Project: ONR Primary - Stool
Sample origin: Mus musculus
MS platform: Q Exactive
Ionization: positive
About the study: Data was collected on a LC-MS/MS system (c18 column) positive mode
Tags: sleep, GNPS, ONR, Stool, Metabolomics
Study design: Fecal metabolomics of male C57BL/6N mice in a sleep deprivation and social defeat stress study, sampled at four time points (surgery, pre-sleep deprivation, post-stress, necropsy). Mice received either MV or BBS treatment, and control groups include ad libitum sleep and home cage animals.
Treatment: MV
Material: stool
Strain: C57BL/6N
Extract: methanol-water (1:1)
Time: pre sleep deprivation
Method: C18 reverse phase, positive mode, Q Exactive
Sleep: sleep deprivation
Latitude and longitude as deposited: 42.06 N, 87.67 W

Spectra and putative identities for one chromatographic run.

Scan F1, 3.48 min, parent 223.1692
67.0545	551	C5H7+
79.0543	388	C6H7+
81.0700	651	C6H9+
93.0699	896	C7H9+
95.0491	398	C6H7O+
95.0854	840	C7H11+
107.0854	654	C8H11+
109.1011	569	C8H13+
121.1011	919	C9H13+
135.0803	384	C9H11O+
149.0963	418	C10H13O+
163.1481	999	C12H19+
205.1584	633	C14H21O+
223.1686	744	C14H23O2+ (precursor)
-> Composition C14H23O2+; not identified further. Confidence 1.00.

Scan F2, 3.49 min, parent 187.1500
67.0544	35	C5H7+
81.0698	80	C6H9+
88.0216	139
93.0697	43	C7H9+
105.0698	78	C8H9+
107.0851	32	C8H11+
117.0698	77	C9H9+
119.0853	81	C9H11+
131.0854	300	C10H11+
145.1012	421	C11H13+
146.0594	78
159.1166	229	C12H15+
169.1004	32
187.1479	999	C14H19+ (precursor)
-> Composition C14H19+; not identified further. Confidence 0.92.

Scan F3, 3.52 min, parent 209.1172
67.0545	122	C5H7+
81.0701	216	C6H9+
83.0495	125	C5H7O+
93.0697	174	C7H9+
111.0440	430	C6H7O2+
111.0803	177	C7H11O+
125.0596	168	C7H9O2+
131.0852	147	C10H11+
145.1010	176	C11H13+
149.0960	298	C10H13O+
163.1118	325	C11H15O+
173.0957	185	C12H13O+
191.1065	742	C12H15O2+
209.1170	999	C12H17O3+ (precursor)
-> Composition C12H17O3+; not identified further. Confidence 1.00.

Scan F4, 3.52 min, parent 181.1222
55.0184	175	C3H3O+
67.0546	281	C5H7+
79.0544	255	C6H7+
81.0700	222	C6H9+
83.0492	549	C5H7O+
93.0698	438	C7H9+
95.0490	164	C6H7O+
107.0854	246	C8H11+
111.0804	793	C7H11O+
121.1011	468	C9H13+
135.1167	394	C10H15+
145.1012	213	C11H13+
163.1116	552	C11H15O+
181.1221	999	C11H17O2+ (precursor)
-> Composition C11H17O2+; not identified further. Confidence 1.00.

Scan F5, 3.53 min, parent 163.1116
67.0546	71	C5H7+
79.0543	119	C6H7+
81.0699	121	C6H9+
91.0542	89	C7H7+
93.0698	240	C7H9+
107.0855	132	C8H11+
117.0699	64	C9H9+
119.0854	129	C9H11+
121.0646	86	C8H9O+
121.1012	162	C9H13+
135.1168	129	C10H15+
139.9820	77
145.1011	168	C11H13+
163.1116	999	C11H15O+ (precursor)
-> Level 3: related to the [M+H-2H2O]+ ion of Dihydrojasmonic Acid, CCCCCC1C(=O)CCC1CC(=O)O, with -CH2 (-14.0157 Da). (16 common, 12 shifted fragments) Ion formula C11H15O+. The link is tentative.

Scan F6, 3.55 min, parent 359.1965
168.0808	77	C12H10N+
272.1633	54	C17H22NO2+
280.1694	62	C19H22NO+
282.1478	63	C18H20NO2+
286.1794	91	C18H24NO2+
287.1748	59	C17H23N2O2+
296.1641	83	C19H22NO2+
298.1794	108	C19H24NO2+
313.1900	52	C19H25N2O2+
315.2069	67	C19H27N2O2+
324.1588	424	C20H22NO3+
342.1696	999	C20H24NO4+
343.1734	82
359.1962	146	C20H27N2O4+ (precursor)
-> C20H27N2O4+; most likely C20H26N2O4 as [M+H]+. No structure assigned. Confidence 0.89.
Candidates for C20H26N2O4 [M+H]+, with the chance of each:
- O=C(O)CCCCCCCC1NC(C(=O)O)Cc2c1[nH]c1ccccc21 (in silico) 0.17
- none of these 0.83

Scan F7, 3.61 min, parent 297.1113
107.0489	43	C7H7O+
133.0646	999	C9H9O+
149.0595	62	C9H9O2+
165.0546	119	C9H9O3+
279.1009	85	C18H15O3+
297.1113	223	C18H17O4+ (precursor)
-> Level 3: related to the [M+H-H2O]+ ion of Enterolactone, O=C1OCC(Cc2cccc(O)c2)C1Cc1cccc(O)c1, with +O (+15.9949 Da). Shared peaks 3, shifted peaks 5. That gives C18H17O4+. Most simply an extra oxygen (hydroxylated or oxidized form), position undetermined.

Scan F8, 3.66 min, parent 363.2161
81.0697	128	C6H9+
84.0808	48
91.0544	45	C7H7+
95.0855	58	C7H11+
105.0700	234	C8H9+
119.0855	83	C9H11+
121.1007	47	C9H13+
147.1168	428	C11H15+
157.1009	63	C12H13+
175.1115	999	C12H15O+
193.1220	859	C12H17O2+
345.1671	56
345.2056	616	C21H29O4+
363.2177	633	C21H31O5+ (precursor)
-> Composition C21H31O5+; not identified further. Confidence 1.00.

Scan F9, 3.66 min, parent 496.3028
86.0965	119	C5H12N+
104.1068	220	C5H14NO+
124.9998	46	C2H6O4P+
184.0731	999	C5H15NO4P+
-> Lipid PC 15:0 (C23H46NO8P, [M+H]+); chains and positions are not fixed. Confidence 0.95.

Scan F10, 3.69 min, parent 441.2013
145.0282	249	C9H5O2+
177.0544	999	C10H9O3+ feruloyl acylium
178.0577	56
265.1541	260	C14H21N2O3+ (piece *NCCCCNC(=O)C=Cc1ccc(O)c(OC)c1)
-> [M+H]+, C24H28N2O6, COc1cc(C=CC(=O)NCCCCNC(=O)C=Cc2ccc(O)c(OC)c2)ccc1O, Diferuloyl putrescine [level 2]

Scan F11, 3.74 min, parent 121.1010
53.0391	49	C4H5+
55.0546	61	C4H7+
67.0545	152	C5H7+
79.0543	482	C6H7+
91.0541	206	C7H7+
93.0698	999	C7H9+
97.0076	127
103.0541	79
105.0698	130	C8H9+
121.1011	647	C9H13+ (precursor)
-> Composition C9H13+; not identified further. Confidence 1.00.

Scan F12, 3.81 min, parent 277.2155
67.0545	233	C5H7+
69.0700	159	C5H9+
79.0543	297	C6H7+
81.0699	341	C6H9+
93.0697	500	C7H9+
95.0854	253	C7H11+
107.0853	409	C8H11+
109.1012	140	C8H13+
119.0855	133	C9H11+
121.1010	401	C9H13+
135.1165	412	C10H15+
147.1168	155	C11H15+
149.1323	261	C11H17+
277.2155	999	C18H29O2+ (precursor)
-> Composition C18H29O2+; not identified further. Confidence 1.00.

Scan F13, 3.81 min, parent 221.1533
93.0700	434	C7H9+
95.0858	254	C7H11+
105.0698	430	C8H9+
107.0858	274	C8H11+
119.0854	542	C9H11+
123.0807	263	C8H11O+
133.1011	349	C10H13+
161.1323	755	C12H17+
175.1481	446	C13H19+
177.0548	289
185.1331	292	C14H17+
193.1585	999	C13H21O+
203.1429	353	C14H19O+
221.1528	938	C14H21O2+ (precursor)
-> Composition C14H21O2+; not identified further. Confidence 1.00.

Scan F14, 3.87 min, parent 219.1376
79.0542	95	C6H7+
81.0699	287	C6H9+
93.0698	235	C7H9+
95.0857	162	C7H11+
105.0699	112	C8H9+
107.0854	146	C8H11+
117.0697	109	C9H9+
119.0854	96	C9H11+
131.0856	229	C10H11+
145.1009	246	C11H13+
159.1169	215	C12H15+
173.1323	999	C13H17+
201.1271	240	C14H17O+
219.1378	844	C14H19O2+ (precursor)
-> C14H19O2+; most likely C14H18O2 as [M+H]+. No structure assigned. Confidence 0.96.

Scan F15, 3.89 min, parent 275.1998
81.0700	92	C6H9+
91.0542	144	C7H7+
93.0699	121	C7H9+
95.0855	120	C7H11+
105.0698	240	C8H9+
107.0853	103	C8H11+
119.0856	183	C9H11+
131.0852	121	C10H11+
133.1010	238	C10H13+
145.1013	115	C11H13+
147.1166	182	C11H15+
159.1165	119	C12H15+
257.1887	108
275.1999	999	C18H27O2+ (precursor)
-> Composition C18H27O2+; not identified further. Likely class: Fatty Acyls. Confidence 1.00.

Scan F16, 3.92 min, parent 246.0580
145.0646	34	C10H9O+
159.0800	48	C11H11O+
172.0751	26	C11H10NO+
173.0835	35	C11H11NO+•
176.0526	50	C10H10NS+
186.0909	35	C12H12NO+
201.0364	25	C12H9OS+
203.0529	34	C12H11OS+
204.0475	188	C11H10NOS+
212.0704	286	C13H10NO2+
213.0778	74	C13H11NO2+•
228.0475	257	C13H10NOS+
229.0311	37	C13H9O2S+
246.0580	999	C13H12NO2S+ (precursor)
-> C13H12NO2S+; most likely C13H11NO2S as [M+H]+. No structure assigned. Confidence 1.00.

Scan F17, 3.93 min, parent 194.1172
58.0655	230	C3H8N+
69.0702	84	C5H9+
71.9520	61
81.0699	67	C6H9+
84.0807	69	C5H10N+
91.0540	54	C7H7+
95.0489	49	C6H7O+
105.0695	56	C8H9+
125.1016	191
133.1006	92	C10H13+
135.0438	756	C8H7O2+
135.1163	62	C10H15+
137.0958	73	C9H13O+
194.1172	999	C11H16NO2+ (precursor)
-> Composition C11H16NO2+; not identified further. Confidence 0.97.
Candidates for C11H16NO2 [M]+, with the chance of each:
- (3-carboxyphenyl)methyl-trimethylazanium, C[N+](C)(C)Cc1cccc(C(=O)O)c1 0.24
- (4-carboxyphenyl)methyl-trimethylazanium, C[N+](C)(C)Cc1ccc(C(=O)O)cc1 0.18
- none of these 0.58

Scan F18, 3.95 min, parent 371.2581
81.0700	104	C6H9+
93.0697	96	C7H9+
95.0854	138	C7H11+
107.0854	83	C8H11+
119.0853	81	C9H11+
145.1011	103	C11H13+
157.1011	124	C12H13+
159.1167	123	C12H15+
197.1322	106	C15H17+
211.1478	133	C16H19+
225.1635	115	C17H21+
335.2363	180	C24H31O+
353.2473	999	C24H33O2+
354.2516	119
-> Composition C24H35O3+; not identified further. Likely class: Steroids and steroid derivatives. Confidence 1.00.

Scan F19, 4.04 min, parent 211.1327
67.0545	258	C5H7+
81.0334	256	C5H5O+
81.0699	625	C6H9+
91.0541	321	C7H7+
105.0697	422	C8H9+
119.0853	411	C9H11+
121.1011	238	C9H13+
123.1167	318	C9H15+
133.1011	224	C10H13+
147.1166	999	C11H15+
157.1010	277	C12H13+
165.1269	216	C11H17O+
175.1115	390	C12H15O+
211.1325	230	C12H19O3+ (precursor)
-> Composition C12H19O3+; not identified further. Confidence 1.00.

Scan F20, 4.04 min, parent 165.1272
67.0545	120	C5H7+
79.0543	121	C6H7+
81.0700	300	C6H9+
91.0541	156	C7H7+
93.0698	192	C7H9+
95.0854	110	C7H11+
97.0647	101	C6H9O+
105.0698	276	C8H9+
107.0854	157	C8H11+
109.0647	95	C7H9O+
119.0854	282	C9H11+
121.1010	341	C9H13+
147.1166	653	C11H15+
165.1273	999	C11H17O+ (precursor)
-> Composition C11H17O+; not identified further. Likely class: Organooxygen compounds. May be an in-source fragment. Confidence 1.00.

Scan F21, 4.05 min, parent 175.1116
67.0545	56	C5H7+
79.0543	37	C6H7+
81.0701	38	C6H9+
91.0541	99	C7H7+
97.0647	29	C6H9O+
105.0697	82	C8H9+
119.0854	159	C9H11+
129.0696	100	C10H9+
131.0854	82	C10H11+
133.1010	93	C10H13+
147.0804	29	C10H11O+
147.1165	129	C11H15+
157.1010	342	C12H13+
175.1115	999	C12H15O+ (precursor)
-> Composition C12H15O+; not identified further. May be an in-source fragment. Confidence 1.00.

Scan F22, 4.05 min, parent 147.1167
67.0545	80	C5H7+
69.0701	45	C5H9+
79.0543	83	C6H7+
81.0699	80	C6H9+
84.0808	32
91.0541	421	C7H7+
93.0698	50	C7H9+
105.0698	738	C8H9+
119.0854	778	C9H11+
120.0887	34
145.1008	33
147.1166	999	C11H15+ (precursor)
-> Composition C11H15+; not identified further. Confidence 1.00. Co-elutes with F19, which gives this ion as a fragment: possibly formed in the source.

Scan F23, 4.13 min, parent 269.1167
67.0546	67	C5H7+
69.0700	50	C5H9+
81.0700	156	C6H9+
93.0700	47	C7H9+
95.0855	56	C7H11+
107.0490	68	C7H7O+
107.0854	57	C8H11+
110.0705	44
121.0645	72	C8H9O+
159.1167	51
175.0753	999	C11H11O2+
227.1050	44
251.1062	400	C17H15O2+
269.1168	672	C17H17O3+ (precursor)
-> Composition C17H17O3+; not identified further. Confidence 1.00.

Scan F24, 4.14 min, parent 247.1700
81.0700	168	C6H9+
91.0541	189	C7H7+
93.0697	157	C7H9+
105.0698	299	C8H9+
107.0853	188	C8H11+
119.0853	436	C9H11+
121.1010	163	C9H13+
124.0872	131
133.1010	136	C10H13+
135.0803	184	C9H11O+
145.1011	381	C11H13+
187.1483	435	C14H19+
229.1580	348	C16H21O+
247.1698	999	C16H23O2+ (precursor)
-> Composition C16H23O2+; not identified further. Confidence 1.00.

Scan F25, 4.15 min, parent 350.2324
81.0699	32	C6H9+
93.0695	33	C7H9+
107.0852	33	C8H11+
133.1009	34	C10H13+
168.1016	60	C9H14NO2+
264.1582	126	C15H22NO3+
290.1740	31	C17H24NO3+
314.2116	97	C20H28NO2+
332.2215	744	C20H30NO3+
333.2245	65
350.2323	999	C20H32NO4+ (precursor)
-> Composition C20H32NO4+; not identified further. Confidence 1.00.

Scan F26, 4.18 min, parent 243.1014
105.0699	129	C8H9+
107.0491	546	C7H7O+ hydroxybenzyl
123.0440	839	C7H7O2+
133.0647	999	C9H9O+
134.0680	46
149.0597	57	C9H9O2+ (piece *C1COc2cc(O)ccc2C1)
243.1013	85	C15H15O3+ (precursor)
-> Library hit: Equol; C15H14O3; [M+H]+; Oc1ccc(C2COc3cc(O)ccc3C2)cc1.

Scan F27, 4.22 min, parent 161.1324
67.0545	65	C5H7+
69.0702	45	C5H9+
79.0544	38	C6H7+
81.0700	90	C6H9+
91.0542	150	C7H7+
93.0700	51	C7H9+
95.0854	34	C7H11+
105.0699	412	C8H9+
117.0698	44	C9H9+
119.0854	409	C9H11+
133.0641	68
133.1010	296	C10H13+
143.0854	42
161.1324	999	C12H17+ (precursor)
-> Composition C12H17+; not identified further. Confidence 0.99.

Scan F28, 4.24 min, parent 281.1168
105.0699	40	C8H9+
107.0491	73	C7H7O+
133.0647	999	C9H9O+
149.0597	101	C9H9O2+
245.0957	72	C18H13O+
263.1062	164	C18H15O2+
281.1167	183	C18H17O3+ (precursor)
-> Composition C18H17O3+; not identified further. Likely class: Furanoid lignans. Confidence 0.98.
Candidates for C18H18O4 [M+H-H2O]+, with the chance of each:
- Enterolactone, O=C1OCC(Cc2cccc(O)c2)C1Cc1cccc(O)c1 0.30
- none of these 0.70

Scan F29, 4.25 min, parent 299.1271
105.0699	46	C8H9+
107.0491	694	C7H7O+ (piece *Cc1cccc(O)c1)
121.0647	43	C8H9O+
133.0647	999	C9H9O+
145.0646	68	C10H9O+
149.0598	68	C9H9O2+
159.0804	43	C11H11O+
235.1114	61	C17H15O+
245.0956	73	C18H13O+
263.1063	176	C18H15O2+
281.1167	124	C18H17O3+
299.1274	60	C18H19O4+ (precursor)
-> [M+H]+ of Enterolactone (C18H18O4); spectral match. O=C1OCC(Cc2cccc(O)c2)C1Cc1cccc(O)c1

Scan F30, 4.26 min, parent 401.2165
55.0547	271	C4H7+
67.0546	294	C5H7+
81.0700	358	C6H9+
83.0856	321	C6H11+
93.0699	353	C7H9+
97.1011	970	C7H13+
107.0854	642	C8H11+
121.1011	671	C9H13+
125.0960	999	C8H13O+
131.0855	359	C10H11+
149.0960	854	C10H13O+
167.1065	401	C10H15O2+
177.0907	457	C11H13O2+
189.1118	855	C9H17O4+
-> C20H33O8+; most likely C20H32O8 as [M+H]+. No structure assigned. Confidence 0.92.

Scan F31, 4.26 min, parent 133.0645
79.0544	49	C6H7+
91.0542	376	C7H7+
105.0698	999	C8H9+
106.0732	42
131.0850	73
133.0647	760	C9H9O+ (precursor)
-> Composition C9H9O+; not identified further. Confidence 1.00.

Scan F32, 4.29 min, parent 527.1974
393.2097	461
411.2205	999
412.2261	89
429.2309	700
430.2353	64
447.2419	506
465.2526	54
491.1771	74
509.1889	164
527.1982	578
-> Unknown.

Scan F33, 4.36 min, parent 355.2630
81.0700	97	C6H9+
93.0699	71	C7H9+
95.0855	85	C7H11+
105.0699	95	C8H9+
107.0855	100	C8H11+
119.0854	90	C9H11+
133.1011	89	C10H13+
145.1011	117	C11H13+
147.1167	83	C11H15+
159.1169	123	C12H15+
199.1481	85	C15H19+
213.1637	138	C16H21+
241.1950	76	C18H25+
355.2646	999	C24H35O2+ (precursor)
-> Composition C24H35O2+; not identified further. Likely class: Steroids and steroid derivatives. Confidence 1.00.
